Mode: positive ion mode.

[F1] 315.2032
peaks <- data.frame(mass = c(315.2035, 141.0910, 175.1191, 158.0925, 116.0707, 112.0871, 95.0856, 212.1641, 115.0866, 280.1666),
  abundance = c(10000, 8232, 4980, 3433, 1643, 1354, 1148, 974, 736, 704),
  assignment = c("precursor", "C8H13O2+", "C6H15N4O2+", "C6H12N3O2+", "C5H10NO2+", "C5H10N3+", NA, "C12H22NO2+", "C5H11N2O+", NA))
Assignment: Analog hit: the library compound | CCCC=CC(=O)NC(CCCNC(=N)N)C(=O)O | [M+H]+ | delta +44.0262 | +C2H4O. So [M+H]+ of C14H26N4O4. The scaffold is a hypothesis. Eluted at 137 s.

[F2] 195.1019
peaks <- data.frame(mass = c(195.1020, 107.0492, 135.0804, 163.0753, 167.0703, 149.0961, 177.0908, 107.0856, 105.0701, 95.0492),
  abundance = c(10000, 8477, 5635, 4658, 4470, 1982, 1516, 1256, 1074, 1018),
  assignment = c("precursor", "C7H7O+ loss of C4H8O2", NA, "C10H11O2+ loss of CH4O", "C9H11O3+ loss of C2H4", "C10H13O+ loss of CH2O2", "C11H13O2+ loss of H2O", "C8H11+ loss of C3H4O3", "C8H9+ loss of C3H6O3", "C6H7O+"))
Assignment: Ion formula C11H15O3+; adduct and structure open. (p = 1.00). Eluted at 137 s.

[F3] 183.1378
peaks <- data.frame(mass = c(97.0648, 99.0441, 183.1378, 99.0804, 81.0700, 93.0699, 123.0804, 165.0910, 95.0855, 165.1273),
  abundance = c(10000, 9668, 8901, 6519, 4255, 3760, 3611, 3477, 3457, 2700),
  assignment = c("C6H9O+ loss of C5H10O", "C5H7O2+ loss of C6H12", "precursor", "C6H11O+ loss of C5H8O", "C6H9+", "C7H9+ loss of C4H10O2", NA, NA, "C7H11+ loss of C4H8O2", "C11H17O+ loss of H2O"))
Assignment: Ion formula C11H19O2+; adduct and structure open. (p = 1.00). Eluted at 134 s.

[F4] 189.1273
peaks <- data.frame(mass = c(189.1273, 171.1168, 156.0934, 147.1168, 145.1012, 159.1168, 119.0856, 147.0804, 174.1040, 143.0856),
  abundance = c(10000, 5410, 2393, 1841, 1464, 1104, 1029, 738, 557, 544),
  assignment = c("precursor", "C13H15+ loss of H2O", "C12H12+•", "C11H15+ loss of C2H2O", "C11H13+ loss of C2H4O", "C12H15+ loss of CH2O", "C9H11+ loss of C4H6O", "C10H11O+ loss of C3H6", "C12H14O+•", "C11H11+ loss of C2H6O"))
Assignment: Ion formula C13H17O+; adduct and structure open. (p = 1.00). Eluted at 135 s.

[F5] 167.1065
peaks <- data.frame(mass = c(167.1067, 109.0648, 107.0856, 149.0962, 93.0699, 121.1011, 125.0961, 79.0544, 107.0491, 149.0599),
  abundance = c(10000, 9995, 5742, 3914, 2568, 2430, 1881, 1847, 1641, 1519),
  assignment = c("precursor", "C7H9O+ loss of C3H6O", "C8H11+ loss of C2H4O2", "C10H13O+ loss of H2O", "C7H9+ loss of C3H6O2", "C9H13+ loss of CH2O2", NA, "C6H7+ loss of C4H8O2", "C7H7O+ loss of C3H8O", NA))
Assignment: Ion formula C10H15O2+; adduct and structure open. (p = 1.00). Eluted at 137 s.

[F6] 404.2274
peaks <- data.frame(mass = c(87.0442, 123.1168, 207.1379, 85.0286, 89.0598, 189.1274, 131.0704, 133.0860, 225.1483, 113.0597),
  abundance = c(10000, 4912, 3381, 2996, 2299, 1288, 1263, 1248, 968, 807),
  assignment = c("C4H7O2+", "C9H15+", "C13H19O2+", "C4H5O2+", "C4H9O2+", "C13H17O+", "C6H11O3+", "C6H13O3+", "C13H21O3+", "C6H9O2+"))
Assignment: C19H34NO8+; most likely C19H30O8 as [M+NH4]+. No structure assigned. Likely class: Prenol lipids. (p = 0.97). Eluted at 136 s.
Possible structures for C19H30O8 [M+NH4]+ (probability): CC(=O)C=C(O)C1=C(C)CC(OC2OC(CO)C(O)C(O)C2O)CC1(C)C: 23% | CC(=O)C=CC12OC1(C)CC(OC1OC(CO)C(O)C(O)C1O)CC2(C)C: 8% | Sonchuionoside C, CC(=O)C=CC1=C(C)C(O)C(OC2OC(CO)C(O)C(O)C2O)CC1(C)C: 6% | Citroside A, CC(=O)C=C=C1C(C)(C)CC(O)CC1(C)OC1OC(CO)C(O)C(O)C1O: 4% | something else: 59%

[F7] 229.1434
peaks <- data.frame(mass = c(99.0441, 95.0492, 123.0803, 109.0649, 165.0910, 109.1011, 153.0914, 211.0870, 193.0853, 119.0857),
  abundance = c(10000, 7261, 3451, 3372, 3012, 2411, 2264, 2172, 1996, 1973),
  assignment = c("C5H7O2+", "C6H7O+", NA, "C7H9O+", "C10H13O2+ loss of C2H8O2", "C8H13+", "C9H13O2+ loss of C3H8O2", NA, NA, "C9H11+"))
Assignment: C12H21O4+; most likely C12H20O4 as [M+H]+. No structure assigned. (p = 0.86). Eluted at 135 s.

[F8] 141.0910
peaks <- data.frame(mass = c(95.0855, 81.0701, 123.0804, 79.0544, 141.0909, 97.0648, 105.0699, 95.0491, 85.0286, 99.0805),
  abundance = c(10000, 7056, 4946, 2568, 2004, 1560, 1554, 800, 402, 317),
  assignment = c("C7H11+ loss of CH2O2", "C6H9+ loss of C2H4O2", NA, "C6H7+ loss of C2H6O2", "precursor", "C6H9O+ loss of C2H4O", "C8H9+ loss of 2 H2O", "C6H7O+ loss of C2H6O", NA, NA))
Assignment: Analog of Terrein (CC=CC1=CC(=O)C(O)C1O); mass difference -13.9793, +H2 -O. Ion C8H13O2+, neutral C8H12O2. Suggests a carbonyl reduced to CH2. Treat the relationship as a lead only. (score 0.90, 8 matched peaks). Eluted at 138 s.

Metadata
Species named by the depositors: Homo sapiens
Mass spectrometer: Q Exactive
Sample: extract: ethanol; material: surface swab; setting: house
Data set: Homechem LCMS data
